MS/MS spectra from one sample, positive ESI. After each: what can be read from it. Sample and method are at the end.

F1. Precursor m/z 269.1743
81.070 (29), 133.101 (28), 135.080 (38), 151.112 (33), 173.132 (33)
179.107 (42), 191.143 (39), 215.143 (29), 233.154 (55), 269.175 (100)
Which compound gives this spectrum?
Likely formula C15H24O4 ([M+H]+, ion C15H25O4+). Confidence 0.89. Elutes at 143 s.
Candidates for C15H24O4 [M+H]+, with the chance of each: Deoxydihydro-artemisinin, CC1CCC2C(C)C(O)OC3OC4(C)CCC1C32O4 (0.10); CC1CCC2C(C)COC3OC4(C)CCC1C32OO4 (0.03); other (0.87)
Peak assignments: 81.070 C6H9+ loss of C9H16O4; 133.101 C10H13+ loss of C5H12O4; 135.080 C9H11O+ loss of C6H14O3; 151.112 C10H15O+ loss of C5H10O3; 173.132 C13H17+ loss of C2H8O4; 179.107 C11H15O2+ loss of C4H10O2; 191.143 C13H19O+ loss of C2H6O3; 215.143 C15H19O+ loss of 3 H2O; 233.154 C15H21O2+ loss of 2 H2O; 269.175 precursor

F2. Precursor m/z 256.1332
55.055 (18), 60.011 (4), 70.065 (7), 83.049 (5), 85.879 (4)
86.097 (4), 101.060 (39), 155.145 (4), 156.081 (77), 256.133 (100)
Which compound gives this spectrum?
Likely formula C16H18NO2 ([M]+, ion C16H18NO2+). Confidence 0.93. Elutes at 147 s.
Candidates for C16H18NO2 [M]+, with the chance of each: O=C(O)CCCC[n+]1ccc(-c2ccccc2)cc1 (in silico) (0.18); O=C(O)CCCC[n+]1cccc(-c2ccccc2)c1 (in silico) (0.03); other (0.79)
Peak assignments: 55.055 C4H7+; 70.065 C4H8N+ loss of C12H10O2; 83.049 C5H7O+ loss of C11H11NO; 86.097 C5H12N+ loss of C11H6O2; 101.060 C5H9O2+ loss of C11H9N; 156.081 C11H10N+ loss of C5H8O2; 256.133 precursor

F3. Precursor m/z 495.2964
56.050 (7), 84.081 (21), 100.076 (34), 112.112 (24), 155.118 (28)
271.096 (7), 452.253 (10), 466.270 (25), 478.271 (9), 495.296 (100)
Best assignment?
Likely formula C28H38N4O4 ([M+H]+, ion C28H39N4O4+). Confidence 0.91. Elutes at 148 s.
Candidates for C28H38N4O4 [M+H]+, with the chance of each: O=C1CC2NCCCNCCCCN(CCCN1)C(=O)CCc1ccc(O)c(c1)Oc1ccc2cc1 (in silico) (0.13); O=C1CC(c2ccc(O)cc2)NCCCNCCCCN(C(=O)C=Cc2ccc(O)cc2)CCCN1 (0.03); other (0.84)
Peak assignments: 56.050 C3H6N+; 84.081 C5H10N+; 100.076 C5H10NO+; 112.112 C7H14N+; 155.118 C8H15N2O+; 271.096 C16H15O4+; 452.253 C26H34N3O4+ loss of C2H5N; 466.270 C27H36N3O4+ loss of CH3N; 478.271 C28H36N3O4+ loss of NH3; 495.296 precursor

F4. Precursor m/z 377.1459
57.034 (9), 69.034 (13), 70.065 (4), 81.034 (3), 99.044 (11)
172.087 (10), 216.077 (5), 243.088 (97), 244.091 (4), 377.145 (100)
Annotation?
Level 2: Riboflavin | C17H20N4O6 | [M+H]+ | Cc1cc2nc3c(O)nc(=O)nc-3n(CC(O)C(O)C(O)CO)c2cc1C. Elutes at 150 s.
Peak assignments: 57.034 C3H5O+; 69.034 C4H5O+; 81.034 C5H5O+; 99.044 C5H7O2+; 172.087 C10H10N3+; 216.077 C11H10N3O2+ loss of C6H11NO4; 243.088 C12H11N4O2+ (*n1c2nc(=O)nc(O)c-2nc2cc(C)c(C)cc21); 377.145 precursor

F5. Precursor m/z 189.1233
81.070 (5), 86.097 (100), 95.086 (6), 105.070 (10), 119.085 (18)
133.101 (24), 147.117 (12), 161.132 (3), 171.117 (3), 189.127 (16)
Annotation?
Likely formula C8H16N2O3 ([M+H]+, ion C8H17N2O3+). Confidence 0.98. Elutes at 155 s.
Peak assignments: 81.070 C6H9+ loss of C2H8N2O3; 86.097 C5H12N+ loss of C3H5NO3; 95.086 C7H11+ loss of CH6N2O3

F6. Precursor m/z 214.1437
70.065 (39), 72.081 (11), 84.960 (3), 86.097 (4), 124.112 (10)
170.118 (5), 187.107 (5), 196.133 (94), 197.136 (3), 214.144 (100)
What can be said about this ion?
Composition C11H20NO3+; not identified further. Confidence 0.99. Elutes at 156 s.
Peak assignments: 70.065 C4H8N+ loss of C7H12O3; 72.081 C4H10N+ loss of C7H10O3; 86.097 C5H12N+ loss of C6H8O3; 124.112 C8H14N+ loss of C3H6O3; 170.118 C9H16NO2+ loss of C2H4O; 196.133 C11H18NO2+ loss of H2O; 214.144 precursor

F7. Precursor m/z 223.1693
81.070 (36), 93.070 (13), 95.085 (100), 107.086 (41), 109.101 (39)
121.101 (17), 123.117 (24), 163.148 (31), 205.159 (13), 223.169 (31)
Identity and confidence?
Composition C14H23O2+; not identified further. Confidence 1.00. Elutes at 157 s.
Peak assignments: 81.070 C6H9+ loss of C8H14O2; 93.070 C7H9+ loss of C7H14O2; 95.085 C7H11+ loss of C7H12O2; 107.086 C8H11+ loss of C6H12O2; 109.101 C8H13+ loss of C6H10O2; 121.101 C9H13+ loss of C5H10O2; 123.117 C9H15+ loss of C5H8O2; 163.148 C12H19+ loss of C2H4O2; 205.159 C14H21O+ loss of H2O; 223.169 precursor

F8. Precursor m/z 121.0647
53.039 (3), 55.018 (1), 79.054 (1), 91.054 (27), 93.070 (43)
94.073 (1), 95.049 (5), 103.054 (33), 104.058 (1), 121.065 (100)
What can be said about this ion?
Composition C8H9O+; not identified further. Confidence 1.00. Elutes at 158 s.
Peak assignments: 53.039 C4H5+ loss of C4H4O; 91.054 C7H7+ loss of CH2O; 93.070 C7H9+ loss of CO; 95.049 C6H7O+ loss of C2H2; 103.054 C8H7+ loss of H2O; 121.065 precursor

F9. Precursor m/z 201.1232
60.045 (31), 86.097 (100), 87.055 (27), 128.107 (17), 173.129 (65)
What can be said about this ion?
Composition C9H17N2O3+; not identified further. Confidence 1.00. Elutes at 160 s.
Peak assignments: 60.045 C2H6NO+ loss of C7H11NO2; 86.097 C5H12N+ loss of C4H5NO3; 87.055 C3H7N2O+ loss of C6H10O2; 128.107 C7H14NO+ loss of C2H3NO2; 173.129 C8H17N2O2+ loss of CO

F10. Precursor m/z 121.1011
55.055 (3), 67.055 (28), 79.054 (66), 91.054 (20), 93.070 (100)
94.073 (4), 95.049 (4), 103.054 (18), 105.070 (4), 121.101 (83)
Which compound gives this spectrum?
Composition C9H13+; not identified further. Confidence 1.00. Elutes at 161 s.
Peak assignments: 67.055 C5H7+ loss of C4H6; 79.054 C6H7+ loss of C3H6; 91.054 C7H7+ loss of C2H6; 93.070 C7H9+ loss of C2H4; 121.101 precursor

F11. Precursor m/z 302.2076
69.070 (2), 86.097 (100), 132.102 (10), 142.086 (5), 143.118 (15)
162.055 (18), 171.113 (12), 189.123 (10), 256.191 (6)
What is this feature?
Likely formula C14H27N3O4 ([M+H]+, ion C14H28N3O4+). Confidence 0.95. Elutes at 161 s.
Candidates for C14H27N3O4 [M+H]+, with the chance of each: Gly-Ile-Ile, CCC(C)C(NC(=O)C(NC(=O)CN)C(C)CC)C(=O)O (0.17); Gly-Leu-Ile, CCC(C)C(NC(=O)C(CC(C)C)NC(=O)CN)C(=O)O (0.05); Gly-Ile-Leu, CCC(C)C(NC(=O)CN)C(=O)NC(CC(C)C)C(=O)O (0.04); other (0.74)
Peak assignments: 86.097 C5H12N+; 132.102 C6H14NO2+ loss of C8H14N2O2; 142.086 C7H12NO2+ loss of C7H16N2O2; 143.118 C7H15N2O+ loss of C7H13NO3; 162.055 C9H8NO2+ loss of C5H20N2O2; 171.113 C8H15N2O2+ loss of C6H13NO2; 189.123 C8H17N2O3+ loss of C6H11NO

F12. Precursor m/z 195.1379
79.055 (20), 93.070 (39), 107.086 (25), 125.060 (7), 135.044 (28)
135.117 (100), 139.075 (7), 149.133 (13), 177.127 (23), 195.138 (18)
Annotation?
Composition C12H19O2+; not identified further. Confidence 1.00. Elutes at 161 s.
Peak assignments: 79.055 C6H7+ loss of C6H12O2; 93.070 C7H9+ loss of C5H10O2; 107.086 C8H11+ loss of C4H8O2; 125.060 C7H9O2+ loss of C5H10; 135.117 C10H15+ loss of C2H4O2; 139.075 C8H11O2+ loss of C4H8; 149.133 C11H17+ loss of CH2O2; 177.127 C12H17O+ loss of H2O; 195.138 precursor

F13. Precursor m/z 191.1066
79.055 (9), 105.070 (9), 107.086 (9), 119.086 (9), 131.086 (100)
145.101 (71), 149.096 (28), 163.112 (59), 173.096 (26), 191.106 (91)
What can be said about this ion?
Composition C12H15O2+; not identified further. May be an in-source fragment. Confidence 1.00. Elutes at 162 s.
Peak assignments: 79.055 C6H7+ loss of C6H8O2; 105.070 C8H9+ loss of C4H6O2; 107.086 C8H11+ loss of C4H4O2; 119.086 C9H11+ loss of C3H4O2; 131.086 C10H11+ loss of C2H4O2; 145.101 C11H13+ loss of CH2O2; 149.096 C10H13O+ loss of C2H2O; 163.112 C11H15O+ loss of CO; 173.096 C12H13O+ loss of H2O; 191.106 precursor

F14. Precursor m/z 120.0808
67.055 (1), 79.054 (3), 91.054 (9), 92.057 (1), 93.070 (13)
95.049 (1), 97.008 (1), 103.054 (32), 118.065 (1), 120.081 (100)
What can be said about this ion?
Composition C8H10N+; not identified further. Confidence 1.00. Elutes at 162 s.
Peak assignments: 79.054 C6H7+ loss of C2H3N; 91.054 C7H7+ loss of CH3N; 93.070 C7H9+ loss of HCN; 103.054 C8H7+ loss of NH3; 120.081 precursor

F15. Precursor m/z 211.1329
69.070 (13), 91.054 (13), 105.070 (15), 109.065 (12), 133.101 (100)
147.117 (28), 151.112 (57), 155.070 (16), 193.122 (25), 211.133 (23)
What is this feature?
Neutral formula C12H18O3 ([M+H]+); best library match Jasmonic acid, SMILES C(=O)(O)CC1CCC(=O)C1CC=CCC. Elutes at 163 s.
Peak assignments: 69.070 C5H9+ (*CC=CCC); 91.054 C7H7+ loss of C5H12O3; 105.070 C8H9+ loss of C4H10O3; 109.065 C7H9O+ loss of C5H10O2; 133.101 C10H13+ loss of C2H6O3; 147.117 C11H15+ loss of CH2O2 + H2O; 151.112 C10H15O+ (*C1CCC(=O)C1CC=CCC); 155.070 C8H11O3+ (*CC1C(=O)CCC1CC(=O)O); 193.122 C12H17O2+ loss of H2O; 211.133 precursor

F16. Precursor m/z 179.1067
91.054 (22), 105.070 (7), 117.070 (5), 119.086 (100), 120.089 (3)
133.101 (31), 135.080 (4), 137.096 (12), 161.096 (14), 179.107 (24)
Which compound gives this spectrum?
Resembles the [M+H-H2O]+ spectrum of 3-hydroxy-4,6-nonadienoic acid (CCC=CC=CC(O)CC(=O)O, m/z 153.0910); the precursor differs by +C2H2. 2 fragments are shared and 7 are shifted. Ion formula C11H15O2+. Likely change: C2H2 more (two carbons and a double bond). The scaffold is a hypothesis. Elutes at 163 s.
Peak assignments: 91.054 C7H7+ loss of C4H8O2; 105.070 C8H9+ loss of C3H6O2; 117.070 C9H9+ loss of C2H6O2; 119.086 C9H11+ loss of C2H4O2; 133.101 C10H13+ loss of CH2O2; 135.080 C9H11O+ loss of C2H4O; 137.096 C9H13O+ loss of C2H2O; 161.096 C11H13O+ loss of H2O; 179.107 precursor

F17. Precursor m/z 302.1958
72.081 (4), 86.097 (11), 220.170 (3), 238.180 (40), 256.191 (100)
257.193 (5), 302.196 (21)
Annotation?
Likely formula C15H27NO5 ([M+H]+, ion C15H28NO5+). Confidence 0.96. Elutes at 164 s.
Peak assignments: 86.097 C5H12N+; 238.180 C14H24NO2+ loss of CH2O2 + H2O; 256.191 C14H26NO3+ loss of CH2O2; 302.196 precursor

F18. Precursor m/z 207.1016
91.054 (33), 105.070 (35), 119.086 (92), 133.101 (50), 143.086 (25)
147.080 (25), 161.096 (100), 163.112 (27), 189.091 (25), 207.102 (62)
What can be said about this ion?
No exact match. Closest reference: 2-Methyl-3-methoxy-4-phenylbutyric acid, COC(Cc1ccccc1)C(C)C(=O)O ([M+H]+ 209.1172), shifted by -2.0157 (-H2). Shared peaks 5, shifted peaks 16. Formula C12H14O3, [M+H]+. The formula is firmer than the structure. Elutes at 164 s.
Peak assignments: 91.054 C7H7+ loss of C5H8O3; 105.070 C8H9+ loss of C4H6O3; 119.086 C9H11+ loss of C3H4O3; 133.101 C10H13+ loss of C2H2O3; 143.086 C11H11+ loss of CH2O2 + H2O; 147.080 C10H11O+ loss of C2H4O2; 161.096 C11H13O+ loss of CH2O2; 163.112 C11H15O+ loss of CO2; 189.091 C12H13O2+ loss of H2O; 207.102 precursor

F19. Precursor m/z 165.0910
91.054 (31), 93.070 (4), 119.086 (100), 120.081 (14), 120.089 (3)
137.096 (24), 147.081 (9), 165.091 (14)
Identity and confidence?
The ion is best explained as C10H13O2+. Elutes at 164 s.
Peak assignments: 91.054 C7H7+ loss of C3H6O2; 93.070 C7H9+ loss of C3H4O2; 119.086 C9H11+ loss of CH2O2; 137.096 C9H13O+ loss of CO; 147.081 C10H11O+ loss of H2O; 165.091 precursor

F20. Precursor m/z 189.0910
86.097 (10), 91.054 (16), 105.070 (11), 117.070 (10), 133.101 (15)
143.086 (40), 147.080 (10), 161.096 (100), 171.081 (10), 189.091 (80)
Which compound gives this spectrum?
Composition C12H13O2+; not identified further. May be an in-source fragment. Confidence 1.00. Elutes at 165 s.
Peak assignments: 91.054 C7H7+ loss of C5H6O2; 105.070 C8H9+ loss of C4H4O2; 117.070 C9H9+ loss of C3H4O2; 133.101 C10H13+ loss of C2O2; 143.086 C11H11+ loss of CH2O2; 147.080 C10H11O+ loss of C2H2O; 161.096 C11H13O+ loss of CO; 171.081 C12H11O+ loss of H2O; 189.091 precursor

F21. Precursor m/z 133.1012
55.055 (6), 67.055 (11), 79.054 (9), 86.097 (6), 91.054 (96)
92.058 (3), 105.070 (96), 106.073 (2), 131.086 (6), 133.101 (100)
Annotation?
Composition C10H13+; not identified further. Confidence 1.00. Elutes at 165 s.
Peak assignments: 55.055 C4H7+ loss of C6H6; 67.055 C5H7+ loss of C5H6; 79.054 C6H7+ loss of C4H6; 91.054 C7H7+ loss of C3H6; 105.070 C8H9+ loss of C2H4; 133.101 precursor

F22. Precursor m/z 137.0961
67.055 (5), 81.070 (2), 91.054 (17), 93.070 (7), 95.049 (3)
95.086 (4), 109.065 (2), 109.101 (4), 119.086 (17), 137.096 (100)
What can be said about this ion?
Composition C9H13O+; not identified further. Confidence 0.99. Elutes at 165 s.
Peak assignments: 67.055 C5H7+ loss of C4H6O; 81.070 C6H9+ loss of C3H4O; 91.054 C7H7+ loss of C2H6O; 93.070 C7H9+ loss of C2H4O; 95.049 C6H7O+ loss of C3H6; 95.086 C7H11+ loss of C2H2O; 109.065 C7H9O+ loss of C2H4; 109.101 C8H13+ loss of CO; 119.086 C9H11+ loss of H2O; 137.096 precursor

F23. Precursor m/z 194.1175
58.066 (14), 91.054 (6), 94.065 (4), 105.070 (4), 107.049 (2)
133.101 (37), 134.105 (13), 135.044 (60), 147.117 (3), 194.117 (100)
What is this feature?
Composition C11H16NO2+; not identified further. Confidence 1.00. Elutes at 167 s.
Candidates for C11H16NO2 [M]+, with the chance of each: (4-carboxyphenyl)methyl-trimethylazanium, C[N+](C)(C)Cc1ccc(C(=O)O)cc1 (0.18); (3-carboxyphenyl)methyl-trimethylazanium, C[N+](C)(C)Cc1cccc(C(=O)O)c1 (0.04); other (0.78)
Peak assignments: 58.066 C3H8N+ loss of C8H8O2; 91.054 C7H7+ loss of C4H9NO2; 94.065 C6H8N+ loss of C5H8O2; 105.070 C8H9+ loss of C3H7NO2; 133.101 C10H13+ loss of CH3NO2; 135.044 C8H7O2+ loss of C3H9N; 194.117 precursor

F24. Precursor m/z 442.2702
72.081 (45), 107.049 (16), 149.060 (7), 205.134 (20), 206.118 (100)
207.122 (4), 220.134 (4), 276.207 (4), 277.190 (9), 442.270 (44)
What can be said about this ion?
Likely formula C25H35N3O4 ([M+H]+, ion C25H36N3O4+). Confidence 0.97. Elutes at 168 s.
Candidates for C25H35N3O4 [M+H]+, with the chance of each: NCCCCN(CCCNC(=O)CCc1ccc(O)cc1)C(=O)CCc1ccc(O)cc1 (in silico) (0.17); O=C(CCc1ccc(O)cc1)NCCCCNCCCNC(=O)CCc1ccc(O)cc1 (in silico) (0.03); other (0.80)
Peak assignments: 72.081 C4H10N+; 107.049 C7H7O+; 149.060 C9H9O2+; 205.134 C12H17N2O+; 206.118 C12H16NO2+; 220.134 C13H18NO2+; 276.207 C16H26N3O+ loss of C9H10O3; 277.190 C16H25N2O2+ loss of C9H11NO2; 442.270 precursor

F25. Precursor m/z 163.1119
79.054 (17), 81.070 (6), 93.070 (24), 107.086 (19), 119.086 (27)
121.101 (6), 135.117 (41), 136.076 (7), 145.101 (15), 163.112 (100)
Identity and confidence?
Composition C11H15O+; not identified further. May be an in-source fragment. Confidence 1.00. Elutes at 168 s.
Peak assignments: 79.054 C6H7+ loss of C5H8O; 81.070 C6H9+ loss of C5H6O; 93.070 C7H9+ loss of C4H6O; 107.086 C8H11+ loss of C3H4O; 119.086 C9H11+ loss of C2H4O; 121.101 C9H13+ loss of C2H2O; 135.117 C10H15+ loss of CO; 145.101 C11H13+ loss of H2O; 163.112 precursor

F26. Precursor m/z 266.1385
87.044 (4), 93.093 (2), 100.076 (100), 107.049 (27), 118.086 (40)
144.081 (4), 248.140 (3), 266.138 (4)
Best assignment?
Composition C14H20NO4+; not identified further. Confidence 1.00. Elutes at 170 s.
Peak assignments: 100.076 C5H10NO+ loss of C9H10O3; 107.049 C7H7O+ loss of C7H13NO3; 118.086 C5H12NO2+ loss of C9H8O2; 266.138 precursor

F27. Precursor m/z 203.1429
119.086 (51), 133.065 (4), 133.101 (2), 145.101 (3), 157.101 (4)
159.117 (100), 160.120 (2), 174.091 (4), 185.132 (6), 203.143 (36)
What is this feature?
Composition C14H19O+; not identified further. Confidence 0.99. Elutes at 177 s.
Peak assignments: 119.086 C9H11+ loss of C5H8O; 133.065 C9H9O+ loss of C5H10; 159.117 C12H15+ loss of C2H4O; 185.132 C14H17+ loss of H2O; 203.143 precursor

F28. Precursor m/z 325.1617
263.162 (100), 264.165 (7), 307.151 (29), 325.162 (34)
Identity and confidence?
Likely formula C15H26O6 ([M+Na]+, ion C15H26NaO6+). Confidence 0.99. Elutes at 178 s.
Peak assignments: 263.162 C14H24NaO3+ loss of CH2O3; 307.151 C15H24NaO5+ loss of H2O; 325.162 precursor

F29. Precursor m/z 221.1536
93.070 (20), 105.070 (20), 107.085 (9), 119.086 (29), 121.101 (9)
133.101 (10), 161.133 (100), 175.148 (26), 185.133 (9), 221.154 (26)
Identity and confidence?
Likely formula C14H20O2 ([M+H]+, ion C14H21O2+). Confidence 0.81. Elutes at 179 s.
Peak assignments: 93.070 C7H9+ loss of C7H12O2; 105.070 C8H9+ loss of C6H12O2; 107.085 C8H11+ loss of C6H10O2; 119.086 C9H11+ loss of C5H10O2; 121.101 C9H13+ loss of C5H8O2; 133.101 C10H13+ loss of C4H8O2; 161.133 C12H17+ loss of C2H4O2; 175.148 C13H19+ loss of CH2O2; 185.133 C14H17+ loss of 2 H2O; 221.154 precursor

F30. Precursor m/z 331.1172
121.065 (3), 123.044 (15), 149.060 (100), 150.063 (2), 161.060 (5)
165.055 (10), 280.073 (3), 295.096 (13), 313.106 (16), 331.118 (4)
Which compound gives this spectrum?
Likely formula C18H18O6 ([M+H]+, ion C18H19O6+). Confidence 0.99. Elutes at 180 s.
Candidates for C18H18O6 [M+H]+, with the chance of each: 3,4-bis[(3,4-dihydroxyphenyl)methyl]oxolan-2-one, O=C1OCC(Cc2ccc(O)c(O)c2)C1Cc1ccc(O)c(O)c1 (0.13); O=C1OCC(Cc2cc(O)cc(O)c2)C1Cc1cc(O)cc(O)c1 (in silico) (0.06); other (0.81)
Peak assignments: 123.044 C7H7O2+; 149.060 C9H9O2+ loss of C9H10O4; 161.060 C10H9O2+ loss of C8H10O4; 165.055 C9H9O3+ loss of C9H10O3; 295.096 C18H15O4+ loss of 2 H2O; 313.106 C18H17O5+ loss of H2O; 331.118 precursor

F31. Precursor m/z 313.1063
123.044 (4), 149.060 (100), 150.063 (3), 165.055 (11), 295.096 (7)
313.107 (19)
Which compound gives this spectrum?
Composition C18H17O5+; not identified further. Confidence 1.00. Elutes at 180 s.
Peak assignments: 149.060 C9H9O2+ loss of C9H8O3; 165.055 C9H9O3+ loss of C9H8O2; 295.096 C18H15O4+ loss of H2O; 313.107 precursor

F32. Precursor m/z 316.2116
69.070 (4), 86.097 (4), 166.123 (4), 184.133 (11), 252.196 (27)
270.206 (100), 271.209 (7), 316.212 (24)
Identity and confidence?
Likely formula C16H29NO5 ([M+H]+, ion C16H30NO5+). Confidence 0.92. Elutes at 182 s.
Peak assignments: 69.070 C5H9+; 184.133 C10H18NO2+ loss of C6H12O3; 252.196 C15H26NO2+ loss of CH2O2 + H2O; 270.206 C15H28NO3+ loss of CH2O2; 316.212 precursor

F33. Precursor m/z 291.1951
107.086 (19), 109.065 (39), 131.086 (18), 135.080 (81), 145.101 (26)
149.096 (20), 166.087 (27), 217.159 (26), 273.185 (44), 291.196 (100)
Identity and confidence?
Composition C18H27O3+; not identified further. Confidence 1.00. Elutes at 183 s.
Peak assignments: 107.086 C8H11+ loss of C10H16O3; 109.065 C7H9O+ loss of C11H18O2; 131.086 C10H11+ loss of C8H16O3; 135.080 C9H11O+ loss of C9H16O2; 145.101 C11H13+ loss of C7H14O3; 149.096 C10H13O+ loss of C8H14O2; 217.159 C15H21O+ loss of C3H6O2; 273.185 C18H25O2+ loss of H2O; 291.196 precursor

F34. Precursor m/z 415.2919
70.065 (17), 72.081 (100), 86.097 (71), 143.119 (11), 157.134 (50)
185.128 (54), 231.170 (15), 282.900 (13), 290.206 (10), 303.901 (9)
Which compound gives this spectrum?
Likely formula C20H38N4O5 ([M+H]+, ion C20H39N4O5+). Confidence 0.96. Elutes at 183 s.
Candidates for C20H38N4O5 [M+H]+, with the chance of each: CCC(C)C(NC(=O)C(NC(=O)C(NC(=O)C(C)N)C(C)CC)C(C)C)C(=O)O (in silico) (0.07); CCC(C)C(NC(=O)C(C)N)C(=O)NC(C(=O)NC(CC(C)C)C(=O)O)C(C)C (in silico) (0.03); other (0.90)
Peak assignments: 70.065 C4H8N+; 72.081 C4H10N+; 86.097 C5H12N+; 143.119 C7H15N2O+; 157.134 C8H17N2O+; 185.128 C9H17N2O2+; 231.170 C11H23N2O3+ loss of C9H16N2O2

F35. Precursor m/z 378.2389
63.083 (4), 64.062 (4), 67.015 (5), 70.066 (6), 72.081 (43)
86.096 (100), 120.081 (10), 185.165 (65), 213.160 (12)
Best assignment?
Likely formula C20H31N3O4 ([M+H]+, ion C20H32N3O4+). Class: Polypeptides. Confidence 0.99. Elutes at 184 s.
Candidates for C20H31N3O4 [M+H]+, with the chance of each: Ile-Val-Phe, CCC(C)C(N)C(=O)NC(C(=O)NC(Cc1ccccc1)C(=O)O)C(C)C (0.44); Leu-Val-Phe, CC(C)CC(N)C(=O)NC(C(=O)NC(Cc1ccccc1)C(=O)O)C(C)C (0.04); Val-Ile-Phe, CCC(C)C(NC(=O)C(N)C(C)C)C(=O)NC(Cc1ccccc1)C(=O)O (0.03); other (0.49)
Peak assignments: 70.066 C4H8N+; 72.081 C4H10N+; 86.096 C5H12N+; 120.081 C8H10N+; 185.165 C10H21N2O+ loss of C10H11NO3; 213.160 C11H21N2O2+ loss of C9H11NO2

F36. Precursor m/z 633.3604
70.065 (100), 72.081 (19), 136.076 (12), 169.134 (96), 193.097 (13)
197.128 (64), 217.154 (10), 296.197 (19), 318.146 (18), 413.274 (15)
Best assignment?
Likely formula C31H48N6O8 ([M+H]+, ion C31H49N6O8+). Confidence 0.95. Elutes at 185 s.
Candidates for C31H48N6O8 [M+H]+, with the chance of each: CC(C)C(NC(=O)C(NC(=O)C(NC(=O)C1CCCN1C(=O)C(Cc1ccc(O)cc1)NC(=O)CN)C(C)C)C(C)C)C(=O)O (in silico) (0.22); other (0.78)
Peak assignments: 70.065 C4H8N+; 72.081 C4H10N+; 136.076 C8H10NO+; 169.134 C9H17N2O+; 193.097 C10H13N2O2+; 197.128 C10H17N2O2+; 217.154 C10H21N2O3+; 296.197 C15H26N3O3+; 413.274 C20H37N4O5+

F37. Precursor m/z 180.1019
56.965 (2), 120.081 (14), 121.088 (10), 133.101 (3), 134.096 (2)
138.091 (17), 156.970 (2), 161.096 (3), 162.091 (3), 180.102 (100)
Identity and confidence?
Composition C10H14NO2+; not identified further. Confidence 0.99. Elutes at 190 s.
Peak assignments: 120.081 C8H10N+ loss of C2H4O2; 121.088 C8H11N+•; 134.096 C9H12N+ loss of CH2O2; 138.091 C8H12NO+ loss of C2H2O; 162.091 C10H12NO+ loss of H2O; 180.102 precursor

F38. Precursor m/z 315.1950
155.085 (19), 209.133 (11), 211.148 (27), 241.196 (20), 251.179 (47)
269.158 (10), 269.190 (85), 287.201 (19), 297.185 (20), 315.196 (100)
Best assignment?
Composition C20H27O3+; not identified further. Confidence 1.00. Elutes at 192 s.
Peak assignments: 155.085 C12H11+ loss of C8H16O3; 209.133 C16H17+ loss of C4H10O3; 211.148 C16H19+ loss of C4H8O3; 241.196 C18H25+ loss of C2H2O3; 251.179 C19H23+ loss of CH2O2 + H2O; 269.190 C19H25O+ loss of CH2O2; 287.201 C19H27O2+ loss of CO; 297.185 C20H25O2+ loss of H2O; 315.196 precursor

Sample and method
Organism or sample type: Mus musculus
Mass spectrometer: Q Exactive
Treatment: vehicle (borate-buffered saline)
Material: feces
Method: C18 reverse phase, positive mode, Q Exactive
Latitude and longitude as deposited: 40.10 N, 107.25 W
Strain: C57BL/6N
Time: day 62
Setting: chronic disruption of rhythms
Social defeat: SHC
Study: ONR Primary - Stool
